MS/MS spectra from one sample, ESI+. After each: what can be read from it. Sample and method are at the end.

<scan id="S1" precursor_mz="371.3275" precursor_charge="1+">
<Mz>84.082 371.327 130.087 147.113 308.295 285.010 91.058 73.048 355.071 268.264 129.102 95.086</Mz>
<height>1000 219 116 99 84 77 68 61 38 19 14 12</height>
<assignment>"C5H10N+" "precursor" "C6H12NO2+" "C6H15N2O2+" "C20H38NO+ (CH5NO2 lost)" "" "" "" "" "" "" ""</assignment>
</scan>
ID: Ion formula C21H43N2O3+; adduct and structure open. Class: Carboxylic acids and derivatives. Confidence 1.00. Retention time: 15.9 min.

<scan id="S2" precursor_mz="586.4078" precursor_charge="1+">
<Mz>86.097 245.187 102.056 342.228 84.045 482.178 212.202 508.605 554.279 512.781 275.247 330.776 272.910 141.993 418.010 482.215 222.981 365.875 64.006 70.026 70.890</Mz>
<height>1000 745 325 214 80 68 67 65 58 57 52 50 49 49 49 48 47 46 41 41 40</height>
<assignment>"C5H12N+" "C12H25N2O3+" "C4H8NO2+" "C18H32NO5+" "C4H6NO+" "" "C13H26NO+" "" "" "" "" "" "" "" "" "" "" "" "" "" ""</assignment>
</scan>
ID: Ion C30H56N3O8+, likely [M+H]+ of C30H55N3O8; structure open. Confidence 0.96. Retention time: 15.9 min.

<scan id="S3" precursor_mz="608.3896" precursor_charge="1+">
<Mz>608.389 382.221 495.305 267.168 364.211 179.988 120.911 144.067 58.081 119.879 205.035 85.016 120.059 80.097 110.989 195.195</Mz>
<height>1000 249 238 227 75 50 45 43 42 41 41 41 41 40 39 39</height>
<assignment>"precursor" "C18H33NNaO6+" "C24H44N2NaO7+ (C6H11NO lost)" "C12H24N2NaO3+" "C18H31NNaO5+" "" "" "C7H9N2Na+•" "" "" "C7H9O7+" "" "" "" "" ""</assignment>
</scan>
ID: Ion C30H55N3NaO8+, likely [M+Na]+ of C30H55N3O8; structure open. This ion alone may not settle the call. Confidence 0.92. Retention time: 15.9 min.

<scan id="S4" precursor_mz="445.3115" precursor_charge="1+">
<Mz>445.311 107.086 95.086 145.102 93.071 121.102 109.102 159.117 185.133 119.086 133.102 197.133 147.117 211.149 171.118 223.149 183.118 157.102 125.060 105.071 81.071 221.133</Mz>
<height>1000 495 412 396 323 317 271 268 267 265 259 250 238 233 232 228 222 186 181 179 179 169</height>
<assignment>"precursor" "C8H11+" "C7H11+" "C11H13+" "C7H9+" "C9H13+" "C8H13+" "C12H15+" "C14H17+" "C9H11+" "C10H13+" "C15H17+" "C11H15+" "C16H19+" "C13H15+" "C17H19+" "C14H15+" "C12H13+" "C7H9O2+" "C8H9+" "C6H9+" "C17H17+"</assignment>
</scan>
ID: Ion formula probably C31H41O2+. Confidence 0.55. Retention time: 15.8 min.

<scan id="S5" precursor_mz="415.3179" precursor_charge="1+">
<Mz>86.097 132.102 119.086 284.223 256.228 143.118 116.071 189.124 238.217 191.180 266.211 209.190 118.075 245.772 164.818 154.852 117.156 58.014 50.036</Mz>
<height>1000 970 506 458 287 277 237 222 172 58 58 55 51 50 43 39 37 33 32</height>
<assignment>"C5H12N+" "C6H14NO2+" "C9H11+" "C16H30NO3+ (C6H13NO2 lost)" "C15H30NO2+ (C7H13NO3 lost)" "C7H15N2O+" "C5H10NO2+" "C8H17N2O3+" "C15H28NO+ (C7H15NO4 lost)" "C14H23+" "" "C14H25O+" "" "" "" "" "" "" ""</assignment>
</scan>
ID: Ion C22H43N2O5+, likely [M+H]+ of C22H42N2O5; structure open. Class: Carboxylic acids and derivatives. Confidence 0.98. Retention time: 15.9 min.

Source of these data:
Organism: Bacillus amyloliquefaciens
Mass spectrometer: Q Exactive
Preparation in this study: Strains cultured, extracted and analyzed by LC-MS/MS on a Q Exactive.
Strain: GZYCT-4
Data set: Tiny Earth JGI strains Batch 1
Keywords: Tiny Earth, JGI, Antibiotic Discovery
